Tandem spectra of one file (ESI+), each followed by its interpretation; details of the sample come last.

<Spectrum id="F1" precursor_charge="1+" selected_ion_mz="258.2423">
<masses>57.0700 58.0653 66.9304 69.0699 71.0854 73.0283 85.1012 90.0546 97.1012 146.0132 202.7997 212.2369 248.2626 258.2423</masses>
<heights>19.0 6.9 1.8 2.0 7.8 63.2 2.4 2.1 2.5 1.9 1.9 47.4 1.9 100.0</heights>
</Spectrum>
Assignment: Ion C15H32NO2+, likely [M+H]+ of C15H31NO2; structure open. Likely class: Carboxylic acids and derivatives. Elutes at 369 s.
Peak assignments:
- 57.0700 = C4H9+
- 58.0653 = C3H8N+
- 71.0854 = C5H11+
- 73.0283 = C3H5O2+
- 212.2369 = C14H30N+
- 258.2423 = C15H32NO2+ (precursor)

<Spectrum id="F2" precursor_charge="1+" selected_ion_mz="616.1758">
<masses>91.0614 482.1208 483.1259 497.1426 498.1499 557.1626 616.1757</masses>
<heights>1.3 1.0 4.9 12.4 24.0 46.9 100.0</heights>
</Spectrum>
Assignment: No annotation. Elutes at 370 s.

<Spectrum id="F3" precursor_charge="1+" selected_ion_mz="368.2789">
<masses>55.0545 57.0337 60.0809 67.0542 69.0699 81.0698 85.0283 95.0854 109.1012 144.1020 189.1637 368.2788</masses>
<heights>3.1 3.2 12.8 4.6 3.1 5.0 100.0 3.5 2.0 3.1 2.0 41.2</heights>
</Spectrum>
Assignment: Level 3: CAR 14:2 | C21H37NO4 | [M+H]+. The chain is known only by its carbons and double bonds. Elutes at 371 s.
Peak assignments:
- 60.0809 = C3H10N+
- 67.0542 = C5H7+
- 81.0698 = C6H9+
- 85.0283 = C4H5O2+
- 368.2788 = C21H38NO4+ (precursor)

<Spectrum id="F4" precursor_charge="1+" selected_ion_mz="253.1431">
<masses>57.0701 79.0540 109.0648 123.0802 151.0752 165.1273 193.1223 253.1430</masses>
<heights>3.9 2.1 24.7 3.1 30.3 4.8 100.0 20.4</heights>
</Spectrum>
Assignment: Ion C14H21O4+, likely [M+H]+ of C14H20O4; structure open. Elutes at 372 s.
Peak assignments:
- 109.0648 = C7H9O+
- 151.0752 = C9H11O2+
- 165.1273 = C11H17O+
- 193.1223 = C12H17O2+
- 253.1430 = C14H21O4+ (precursor)

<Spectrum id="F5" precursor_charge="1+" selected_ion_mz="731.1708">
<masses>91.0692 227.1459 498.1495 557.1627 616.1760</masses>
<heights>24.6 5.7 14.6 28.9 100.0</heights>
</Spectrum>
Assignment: Unassigned. Elutes at 373 s.

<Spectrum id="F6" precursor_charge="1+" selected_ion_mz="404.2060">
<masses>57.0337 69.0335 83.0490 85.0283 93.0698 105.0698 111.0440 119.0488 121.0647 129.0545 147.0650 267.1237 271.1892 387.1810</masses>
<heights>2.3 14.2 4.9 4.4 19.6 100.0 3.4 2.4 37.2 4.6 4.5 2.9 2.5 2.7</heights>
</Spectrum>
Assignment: Ion C22H30NO6+, likely [M+NH4]+ of C22H26O6; structure open. Elutes at 373 s.
Peak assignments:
- 69.0335 = C4H5O+
- 83.0490 = C5H7O+
- 85.0283 = C4H5O2+
- 93.0698 = C7H9+
- 105.0698 = C8H9+
- 121.0647 = C8H9O+
- 129.0545 = C6H9O3+
- 147.0650 = C6H11O4+
Chance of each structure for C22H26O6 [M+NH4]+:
- Cc1ccc(C2OC3COC(c4ccc(C)cc4)OC3C(C(O)CO)O2)cc1 47%
- Cc1ccc(C2OCC(C(O)C(O)C3COC(c4ccc(C)cc4)O3)O2)cc1 9%
- Cc1ccccc1C1OC2COC(c3ccccc3C)OC2C(C(O)CO)O1 4%
- Cc1ccc(C2OCC(C3OC(c4ccc(C)cc4)OC3C(O)CO)O2)cc1 3%
- something else 37%

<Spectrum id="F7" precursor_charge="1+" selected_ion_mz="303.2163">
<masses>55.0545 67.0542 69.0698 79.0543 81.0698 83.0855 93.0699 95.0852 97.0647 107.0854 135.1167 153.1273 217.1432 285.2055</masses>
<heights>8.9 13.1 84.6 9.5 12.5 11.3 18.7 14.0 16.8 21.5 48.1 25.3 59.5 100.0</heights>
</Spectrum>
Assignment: Ion C16H31O5+, likely [M+H]+ of C16H30O5; structure open. Elutes at 373 s.
Peak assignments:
- 55.0545 = C4H7+
- 67.0542 = C5H7+
- 69.0698 = C5H9+
- 79.0543 = C6H7+
- 81.0698 = C6H9+
- 83.0855 = C6H11+
- 93.0699 = C7H9+
- 95.0852 = C7H11+
- 97.0647 = C6H9O+
- 107.0854 = C8H11+
- 135.1167 = C10H15+
- 153.1273 = C10H17O+
- 217.1432 = C11H21O4+
- 285.2055 = C16H29O4+
Chance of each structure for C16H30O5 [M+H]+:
- CC(C)(CO)COC(=O)CCCCCCCCCC(=O)O (in silico) 18%
- something else 82%

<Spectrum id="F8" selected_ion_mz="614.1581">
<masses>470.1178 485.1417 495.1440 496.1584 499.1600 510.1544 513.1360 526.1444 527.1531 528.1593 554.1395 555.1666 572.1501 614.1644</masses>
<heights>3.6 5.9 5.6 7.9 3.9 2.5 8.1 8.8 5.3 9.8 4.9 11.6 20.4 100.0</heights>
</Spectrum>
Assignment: No annotation. Elutes at 374 s.

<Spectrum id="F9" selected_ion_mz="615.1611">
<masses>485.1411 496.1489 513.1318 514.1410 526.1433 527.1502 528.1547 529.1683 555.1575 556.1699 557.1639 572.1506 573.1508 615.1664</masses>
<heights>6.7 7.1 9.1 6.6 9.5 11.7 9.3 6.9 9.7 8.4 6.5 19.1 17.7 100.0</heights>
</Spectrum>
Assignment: No confident match or formula. Elutes at 374 s.

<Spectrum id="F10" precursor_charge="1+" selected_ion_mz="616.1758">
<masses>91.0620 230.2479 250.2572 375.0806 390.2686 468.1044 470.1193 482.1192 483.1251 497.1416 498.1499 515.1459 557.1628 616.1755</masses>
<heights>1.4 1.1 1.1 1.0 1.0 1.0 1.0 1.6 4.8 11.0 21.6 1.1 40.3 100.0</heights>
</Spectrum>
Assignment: No confident match or formula. Elutes at 374 s.

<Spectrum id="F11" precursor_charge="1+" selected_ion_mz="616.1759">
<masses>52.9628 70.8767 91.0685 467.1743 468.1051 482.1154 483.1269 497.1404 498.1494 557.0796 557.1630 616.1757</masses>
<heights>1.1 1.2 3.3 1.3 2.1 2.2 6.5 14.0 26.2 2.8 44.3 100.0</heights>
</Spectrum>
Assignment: Unassigned. Elutes at 378 s.

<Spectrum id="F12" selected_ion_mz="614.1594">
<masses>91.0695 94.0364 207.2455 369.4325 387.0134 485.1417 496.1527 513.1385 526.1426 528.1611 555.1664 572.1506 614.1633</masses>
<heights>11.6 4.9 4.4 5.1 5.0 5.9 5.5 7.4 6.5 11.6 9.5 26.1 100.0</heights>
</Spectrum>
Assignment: Unassigned. Elutes at 378 s.

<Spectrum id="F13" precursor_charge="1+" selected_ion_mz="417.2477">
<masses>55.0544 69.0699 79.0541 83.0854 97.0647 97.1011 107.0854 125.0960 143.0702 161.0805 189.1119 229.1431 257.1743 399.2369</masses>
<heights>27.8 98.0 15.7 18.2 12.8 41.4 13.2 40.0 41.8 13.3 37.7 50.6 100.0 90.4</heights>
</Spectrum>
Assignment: Ion C21H37O8+, likely [M+H]+ of C21H36O8; structure open. Elutes at 379 s.
Peak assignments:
- 55.0544 = C4H7+
- 69.0699 = C5H9+
- 79.0541 = C6H7+
- 83.0854 = C6H11+
- 97.0647 = C6H9O+
- 97.1011 = C7H13+
- 107.0854 = C8H11+
- 125.0960 = C8H13O+
- 143.0702 = C7H11O3+
- 161.0805 = C7H13O4+
- 189.1119 = C9H17O4+
- 229.1431 = C12H21O4+
- 257.1743 = C14H25O4+
- 399.2369 = C21H35O7+
Chance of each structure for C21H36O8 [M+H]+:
- CC(C)(COC(=O)CCCCCCCC(=O)O)COC(=O)CCCCCC(=O)O (in silico) 18%
- something else 82%

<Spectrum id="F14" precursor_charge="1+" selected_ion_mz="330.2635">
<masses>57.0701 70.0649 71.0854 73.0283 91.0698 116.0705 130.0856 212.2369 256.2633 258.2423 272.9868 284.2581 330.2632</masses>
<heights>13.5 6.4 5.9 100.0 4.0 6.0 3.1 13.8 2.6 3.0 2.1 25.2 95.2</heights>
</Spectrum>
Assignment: Composition C18H36NO4+; not identified further. Elutes at 381 s.
Peak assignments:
- 57.0701 = C4H9+
- 70.0649 = C4H8N+
- 71.0854 = C5H11+
- 73.0283 = C3H5O2+
- 116.0705 = C5H10NO2+
- 212.2369 = C14H30N+
- 284.2581 = C17H34NO2+
- 330.2632 = C18H36NO4+ (precursor)

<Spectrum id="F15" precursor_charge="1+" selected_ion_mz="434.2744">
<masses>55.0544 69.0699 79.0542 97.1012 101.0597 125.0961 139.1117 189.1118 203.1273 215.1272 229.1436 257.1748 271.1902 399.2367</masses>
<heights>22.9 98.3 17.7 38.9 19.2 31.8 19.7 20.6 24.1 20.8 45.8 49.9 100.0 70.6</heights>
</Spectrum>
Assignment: Ion C21H40NO8+, likely [M+NH4]+ of C21H36O8; structure open. Elutes at 381 s.
Peak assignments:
- 55.0544 = C4H7+
- 69.0699 = C5H9+
- 79.0542 = C6H7+
- 97.1012 = C7H13+
- 101.0597 = C5H9O2+
- 125.0961 = C8H13O+
- 139.1117 = C9H15O+
- 189.1118 = C9H17O4+
- 203.1273 = C10H19O4+
- 215.1272 = C11H19O4+
- 229.1436 = C12H21O4+
- 257.1748 = C14H25O4+
- 271.1902 = C15H27O4+
- 399.2367 = C21H35O7+
Chance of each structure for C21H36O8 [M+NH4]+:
- CC(C)(COC(=O)CCCCCCCCC(=O)O)COC(=O)CCCCC(=O)O (in silico) 19%
- something else 81%

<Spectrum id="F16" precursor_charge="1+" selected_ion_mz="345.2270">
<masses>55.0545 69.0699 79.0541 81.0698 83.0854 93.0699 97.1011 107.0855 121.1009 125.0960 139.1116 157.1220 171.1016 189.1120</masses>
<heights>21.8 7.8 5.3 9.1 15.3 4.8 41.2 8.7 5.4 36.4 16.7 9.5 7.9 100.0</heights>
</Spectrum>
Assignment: Ion C18H33O6+, likely [M+H]+ of C18H32O6; structure open. Elutes at 381 s.
Peak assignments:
- 55.0545 = C4H7+
- 69.0699 = C5H9+
- 79.0541 = C6H7+
- 81.0698 = C6H9+
- 83.0854 = C6H11+
- 93.0699 = C7H9+
- 97.1011 = C7H13+
- 107.0855 = C8H11+
- 121.1009 = C9H13+
- 125.0960 = C8H13O+
- 139.1116 = C9H15O+
- 157.1220 = C9H17O2+
- 171.1016 = C9H15O3+
- 189.1120 = C9H17O4+
Chance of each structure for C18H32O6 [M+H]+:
- O=C(O)CCCCCCCCOC(=O)CCCCCCCC(=O)O (in silico) 10%
- CCCCCCC(CC(=O)O)OC(=O)CCCCCCCC(=O)O (in silico) 3%
- something else 87%

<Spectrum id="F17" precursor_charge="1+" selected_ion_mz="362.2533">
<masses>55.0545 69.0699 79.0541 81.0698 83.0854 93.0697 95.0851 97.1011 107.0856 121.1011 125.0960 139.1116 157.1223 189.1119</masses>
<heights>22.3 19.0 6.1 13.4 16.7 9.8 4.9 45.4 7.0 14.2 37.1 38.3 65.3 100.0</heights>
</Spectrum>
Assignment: Ion C18H36NO6+, likely [M+NH4]+ of C18H32O6; structure open. Likely class: Fatty Acyls. Elutes at 385 s.
Peak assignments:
- 55.0545 = C4H7+
- 69.0699 = C5H9+
- 79.0541 = C6H7+
- 81.0698 = C6H9+
- 83.0854 = C6H11+
- 93.0697 = C7H9+
- 95.0851 = C7H11+
- 97.1011 = C7H13+
- 107.0856 = C8H11+
- 121.1011 = C9H13+
- 125.0960 = C8H13O+
- 139.1116 = C9H15O+
- 157.1223 = C9H17O2+
- 189.1119 = C9H17O4+
Chance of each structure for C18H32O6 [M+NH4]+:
- O=C(O)CCCCCCCCOC(=O)CCCCCCCC(=O)O (in silico) 10%
- something else 90%

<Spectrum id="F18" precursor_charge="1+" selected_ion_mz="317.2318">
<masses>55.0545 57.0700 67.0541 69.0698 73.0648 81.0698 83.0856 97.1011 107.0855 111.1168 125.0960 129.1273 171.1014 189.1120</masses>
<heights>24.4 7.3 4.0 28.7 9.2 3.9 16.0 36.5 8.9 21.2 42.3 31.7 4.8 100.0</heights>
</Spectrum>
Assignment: Ion C17H33O5+, likely [M+H]+ of C17H32O5; structure open. Elutes at 387 s.
Peak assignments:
- 55.0545 = C4H7+
- 57.0700 = C4H9+
- 69.0698 = C5H9+
- 73.0648 = C4H9O+
- 83.0856 = C6H11+
- 97.1011 = C7H13+
- 107.0855 = C8H11+
- 111.1168 = C8H15+
- 125.0960 = C8H13O+
- 129.1273 = C8H17O+
- 171.1014 = C9H15O3+
- 189.1120 = C9H17O4+

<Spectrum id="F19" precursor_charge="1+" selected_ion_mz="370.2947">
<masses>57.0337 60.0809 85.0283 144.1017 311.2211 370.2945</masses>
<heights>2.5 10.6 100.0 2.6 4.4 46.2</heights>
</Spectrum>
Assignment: [M+H]+ of CAR 14:1, C21H39NO4 (rule-based lipid annotation). Elutes at 388 s.
Peak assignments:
- 60.0809 = C3H10N+
- 85.0283 = C4H5O2+
- 311.2211 = C18H31O4+
- 370.2945 = C21H40NO4+ (precursor)

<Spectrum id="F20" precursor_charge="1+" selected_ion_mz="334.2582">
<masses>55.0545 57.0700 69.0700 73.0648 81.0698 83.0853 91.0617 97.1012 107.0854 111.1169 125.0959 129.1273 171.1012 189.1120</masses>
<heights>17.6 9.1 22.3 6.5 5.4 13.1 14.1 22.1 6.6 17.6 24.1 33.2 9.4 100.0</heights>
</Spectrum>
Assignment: Ion C17H36NO5+, likely [M+NH4]+ of C17H32O5; structure open. Elutes at 388 s.
Peak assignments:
- 55.0545 = C4H7+
- 57.0700 = C4H9+
- 69.0700 = C5H9+
- 73.0648 = C4H9O+
- 81.0698 = C6H9+
- 83.0853 = C6H11+
- 97.1012 = C7H13+
- 107.0854 = C8H11+
- 111.1169 = C8H15+
- 125.0959 = C8H13O+
- 129.1273 = C8H17O+
- 171.1012 = C9H15O3+
- 189.1120 = C9H17O4+

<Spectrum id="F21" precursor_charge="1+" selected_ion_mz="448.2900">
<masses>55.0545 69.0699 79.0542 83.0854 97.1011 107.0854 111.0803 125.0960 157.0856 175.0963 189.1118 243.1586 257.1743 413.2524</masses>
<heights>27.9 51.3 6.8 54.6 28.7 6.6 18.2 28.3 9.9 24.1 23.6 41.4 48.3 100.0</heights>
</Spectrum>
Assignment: Ion C22H42NO8+, likely [M+NH4]+ of C22H38O8; structure open. Likely class: Fatty Acyls. Elutes at 391 s.
Peak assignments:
- 55.0545 = C4H7+
- 69.0699 = C5H9+
- 79.0542 = C6H7+
- 83.0854 = C6H11+
- 97.1011 = C7H13+
- 107.0854 = C8H11+
- 111.0803 = C7H11O+
- 125.0960 = C8H13O+
- 157.0856 = C8H13O3+
- 175.0963 = C8H15O4+
- 189.1118 = C9H17O4+
- 243.1586 = C13H23O4+
- 257.1743 = C14H25O4+
- 413.2524 = C22H37O7+
Chance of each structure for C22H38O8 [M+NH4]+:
- CC(C)(COC(=O)CCCCCCCC(=O)O)COC(=O)CCCCCCC(=O)O (in silico) 12%
- 9-[4-(8-carboxyoctanoyloxy)butoxy]-9-oxononanoic acid, O=C(O)CCCCCCCC(=O)OCCCCOC(=O)CCCCCCCC(=O)O 4%
- something else 84%

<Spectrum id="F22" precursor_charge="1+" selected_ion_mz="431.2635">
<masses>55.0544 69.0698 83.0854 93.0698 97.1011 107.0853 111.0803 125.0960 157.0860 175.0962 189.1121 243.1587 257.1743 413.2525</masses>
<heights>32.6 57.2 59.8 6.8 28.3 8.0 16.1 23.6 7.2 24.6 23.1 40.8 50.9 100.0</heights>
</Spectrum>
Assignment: Ion C22H39O8+, likely [M+H]+ of C22H38O8; structure open. Elutes at 391 s.
Peak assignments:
- 55.0544 = C4H7+
- 69.0698 = C5H9+
- 83.0854 = C6H11+
- 93.0698 = C7H9+
- 97.1011 = C7H13+
- 107.0853 = C8H11+
- 111.0803 = C7H11O+
- 125.0960 = C8H13O+
- 157.0860 = C8H13O3+
- 175.0962 = C8H15O4+
- 189.1121 = C9H17O4+
- 243.1587 = C13H23O4+
- 257.1743 = C14H25O4+
- 413.2525 = C22H37O7+
Chance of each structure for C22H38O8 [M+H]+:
- CC(C)(COC(=O)CCCCCCCC(=O)O)COC(=O)CCCCCCC(=O)O (in silico) 22%
- something else 78%

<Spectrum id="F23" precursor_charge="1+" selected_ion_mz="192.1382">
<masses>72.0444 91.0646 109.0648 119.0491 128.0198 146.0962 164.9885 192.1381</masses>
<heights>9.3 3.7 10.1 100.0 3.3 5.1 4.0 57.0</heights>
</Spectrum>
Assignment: Composition C12H18NO+; not identified further. Likely class: Benzene and substituted derivatives. Elutes at 396 s.
Peak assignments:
- 72.0444 = C3H6NO+
- 109.0648 = C7H9O+
- 119.0491 = C8H7O+
- 146.0962 = C10H12N+
- 192.1381 = C12H18NO+ (precursor)

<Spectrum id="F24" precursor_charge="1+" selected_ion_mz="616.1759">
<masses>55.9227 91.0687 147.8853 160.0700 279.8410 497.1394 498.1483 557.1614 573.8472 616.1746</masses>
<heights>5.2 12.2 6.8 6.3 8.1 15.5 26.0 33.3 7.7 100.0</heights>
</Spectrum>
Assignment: No annotation. Elutes at 396 s.

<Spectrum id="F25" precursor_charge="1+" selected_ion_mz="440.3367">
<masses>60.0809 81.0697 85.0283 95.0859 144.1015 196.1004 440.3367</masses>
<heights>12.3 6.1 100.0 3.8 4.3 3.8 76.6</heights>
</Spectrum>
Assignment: acylcarnitine; CAR 18:2;O; C25H45NO5; [M+H]+. Elutes at 396 s.
Peak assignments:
- 60.0809 = C3H10N+
- 81.0697 = C6H9+
- 85.0283 = C4H5O2+
- 144.1015 = C7H14NO2+
- 440.3367 = C25H46NO5+ (precursor)

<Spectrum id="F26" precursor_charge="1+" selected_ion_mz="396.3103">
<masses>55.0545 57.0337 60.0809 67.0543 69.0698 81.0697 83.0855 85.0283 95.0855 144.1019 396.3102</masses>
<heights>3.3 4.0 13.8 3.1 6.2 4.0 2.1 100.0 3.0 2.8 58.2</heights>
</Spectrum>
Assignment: Composition C23H42NO4+; not identified further. Likely class: Fatty Acyls. Elutes at 397 s.
Peak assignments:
- 60.0809 = C3H10N+
- 69.0698 = C5H9+
- 85.0283 = C4H5O2+
- 396.3102 = C23H42NO4+ (precursor)

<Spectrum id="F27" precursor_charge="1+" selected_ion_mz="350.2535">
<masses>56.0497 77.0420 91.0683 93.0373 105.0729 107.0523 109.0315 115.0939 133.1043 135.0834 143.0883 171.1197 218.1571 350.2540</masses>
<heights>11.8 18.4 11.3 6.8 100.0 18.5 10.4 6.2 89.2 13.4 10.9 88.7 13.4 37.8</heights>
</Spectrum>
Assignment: No confident match or formula. Elutes at 398 s.

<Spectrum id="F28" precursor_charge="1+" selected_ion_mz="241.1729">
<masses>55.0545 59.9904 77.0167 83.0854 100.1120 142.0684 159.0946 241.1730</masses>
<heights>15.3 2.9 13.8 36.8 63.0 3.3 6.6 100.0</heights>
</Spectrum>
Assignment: Putatively N,N'-Dicyclohexylthiourea (C13H24N2S, [M+H]+): S=C(NC1CCCCC1)NC1CCCCC1. Elutes at 399 s.
Peak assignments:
- 55.0545 = C4H7+
- 59.9904 = CH2NS+
- 83.0854 = C6H11+
- 100.1120 = C6H14N+
- 142.0684 = C7H12NS+
- 159.0946 = C7H15N2S+
- 241.1730 = C13H25N2S+ (precursor)

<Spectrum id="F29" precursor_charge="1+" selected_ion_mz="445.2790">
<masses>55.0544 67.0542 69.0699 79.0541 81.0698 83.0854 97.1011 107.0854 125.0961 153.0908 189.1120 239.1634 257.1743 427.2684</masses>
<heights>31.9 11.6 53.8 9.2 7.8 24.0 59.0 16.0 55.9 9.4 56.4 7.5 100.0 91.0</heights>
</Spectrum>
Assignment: Ion C23H41O8+, likely [M+H]+ of C23H40O8; structure open. Elutes at 404 s.
Peak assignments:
- 55.0544 = C4H7+
- 67.0542 = C5H7+
- 69.0699 = C5H9+
- 79.0541 = C6H7+
- 81.0698 = C6H9+
- 83.0854 = C6H11+
- 97.1011 = C7H13+
- 107.0854 = C8H11+
- 125.0961 = C8H13O+
- 153.0908 = C9H13O2+
- 189.1120 = C9H17O4+
- 239.1634 = C14H23O3+
- 257.1743 = C14H25O4+
- 427.2684 = C23H39O7+
Chance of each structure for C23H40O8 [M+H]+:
- CC(C)(COC(=O)CCCCCCCC(=O)O)COC(=O)CCCCCCCC(=O)O (in silico) 14%
- something else 86%

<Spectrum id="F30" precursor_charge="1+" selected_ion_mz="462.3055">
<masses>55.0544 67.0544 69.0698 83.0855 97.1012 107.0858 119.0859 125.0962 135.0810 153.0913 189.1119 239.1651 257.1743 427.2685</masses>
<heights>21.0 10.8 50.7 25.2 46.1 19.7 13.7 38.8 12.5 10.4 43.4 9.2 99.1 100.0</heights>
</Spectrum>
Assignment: Ion C23H44NO8+, likely [M+NH4]+ of C23H40O8; structure open. Elutes at 406 s.
Peak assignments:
- 55.0544 = C4H7+
- 67.0544 = C5H7+
- 69.0698 = C5H9+
- 83.0855 = C6H11+
- 97.1012 = C7H13+
- 107.0858 = C8H11+
- 119.0859 = C9H11+
- 125.0962 = C8H13O+
- 135.0810 = C9H11O+
- 153.0913 = C9H13O2+
- 189.1119 = C9H17O4+
- 257.1743 = C14H25O4+
- 427.2685 = C23H39O7+
Chance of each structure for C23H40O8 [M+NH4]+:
- CC(C)(COC(=O)CCCCCCCC(=O)O)COC(=O)CCCCCCCC(=O)O (in silico) 13%
- O=C(O)CCCCCCCC(=O)OCCCCCOC(=O)CCCCCCCC(=O)O (in silico) 3%
- something else 84%

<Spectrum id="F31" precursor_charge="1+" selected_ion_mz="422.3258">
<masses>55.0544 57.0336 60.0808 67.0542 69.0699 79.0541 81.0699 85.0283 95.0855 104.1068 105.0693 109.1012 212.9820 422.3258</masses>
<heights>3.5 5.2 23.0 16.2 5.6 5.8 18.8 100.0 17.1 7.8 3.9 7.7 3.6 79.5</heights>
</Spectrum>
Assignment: Composition C25H44NO4+; not identified further. Likely class: Fatty Acyls. Elutes at 406 s.
Peak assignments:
- 57.0336 = C3H5O+
- 60.0808 = C3H10N+
- 67.0542 = C5H7+
- 69.0699 = C5H9+
- 79.0541 = C6H7+
- 81.0699 = C6H9+
- 85.0283 = C4H5O2+
- 95.0855 = C7H11+
- 104.1068 = C5H14NO+
- 109.1012 = C8H13+
- 422.3258 = C25H44NO4+ (precursor)

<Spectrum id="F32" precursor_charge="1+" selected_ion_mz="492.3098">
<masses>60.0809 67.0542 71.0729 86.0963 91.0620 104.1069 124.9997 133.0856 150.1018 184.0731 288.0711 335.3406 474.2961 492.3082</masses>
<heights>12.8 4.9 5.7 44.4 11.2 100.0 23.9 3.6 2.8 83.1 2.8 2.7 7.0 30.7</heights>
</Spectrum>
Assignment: LPC 16:2, C24H46NO7P, [M+H]+; lysophosphatidylcholine by its class-specific fragments. The chain is known only by its carbons and double bonds. Elutes at 407 s.
Peak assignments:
- 60.0809 = C3H10N+
- 67.0542 = C5H7+
- 86.0963 = C5H12N+
- 104.1069 = C5H14NO+
- 124.9997 = C2H6O4P+
- 184.0731 = C5H15NO4P+
- 474.2961 = C24H45NO6P+
- 492.3082 = C24H47NO7P+ (precursor)

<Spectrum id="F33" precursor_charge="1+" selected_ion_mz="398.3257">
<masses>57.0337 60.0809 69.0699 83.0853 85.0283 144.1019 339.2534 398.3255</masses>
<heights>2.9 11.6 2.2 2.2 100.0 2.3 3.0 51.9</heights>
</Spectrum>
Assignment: [M+H]+ of CAR 16:1, C23H43NO4 (rule-based lipid annotation). Double-bond position and branching are not determined. Elutes at 412 s.
Peak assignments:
- 60.0809 = C3H10N+
- 85.0283 = C4H5O2+
- 398.3255 = C23H44NO4+ (precursor)

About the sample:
Organism: Mus musculus
Instrument: Q Exactive
Preparation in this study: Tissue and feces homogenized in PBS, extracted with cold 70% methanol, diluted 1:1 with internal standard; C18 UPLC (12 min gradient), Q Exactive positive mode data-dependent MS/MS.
Genotype: wild type
Extract: 70% methanol
Material: blood serum
Dataset: BAAT knockout mouse metabolome
Keywords: Mouse, bile acid, BAAT
